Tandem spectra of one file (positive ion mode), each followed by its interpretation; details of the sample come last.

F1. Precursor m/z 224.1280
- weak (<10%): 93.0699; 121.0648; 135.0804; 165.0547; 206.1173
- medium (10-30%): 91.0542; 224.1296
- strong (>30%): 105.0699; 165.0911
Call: Composition C12H18NO3+; not identified further. This ion alone may not settle the call. Confidence 0.91. Eluted at 0.7 min.
Peak formulas, by exact mass: 91.0542: C7H7+; 93.0699: C7H9+; 105.0699: C8H9+; 165.0547: C9H9O3+ loss of C3H9N; 165.0911: C10H13O2+ loss of C2H5NO; 224.1296: C12H18NO3+ precursor

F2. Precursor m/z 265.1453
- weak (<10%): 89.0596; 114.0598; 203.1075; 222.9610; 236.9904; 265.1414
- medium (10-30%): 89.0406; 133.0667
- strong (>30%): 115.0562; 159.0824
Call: No annotation. Eluted at 0.7 min.

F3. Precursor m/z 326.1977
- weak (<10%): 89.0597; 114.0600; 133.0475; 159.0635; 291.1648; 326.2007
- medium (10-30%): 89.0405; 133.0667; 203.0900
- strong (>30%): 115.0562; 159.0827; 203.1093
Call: Not annotated. Eluted at 0.7 min.

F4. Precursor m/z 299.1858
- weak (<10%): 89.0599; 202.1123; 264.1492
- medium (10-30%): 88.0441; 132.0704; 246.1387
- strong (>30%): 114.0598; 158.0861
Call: Unknown. Eluted at 0.8 min.

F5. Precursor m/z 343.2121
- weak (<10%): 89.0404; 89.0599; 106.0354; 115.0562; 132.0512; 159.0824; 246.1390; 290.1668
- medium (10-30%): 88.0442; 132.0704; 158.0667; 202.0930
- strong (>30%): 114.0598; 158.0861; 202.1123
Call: Not annotated. Eluted at 0.8 min.

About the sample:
Source given for the study: Ocean Environmental Samples
MS platform: Q Exactive
Method: Q Exactive LC-MS
Title: 220420 PlumesBlooms EnvMetabOrbi
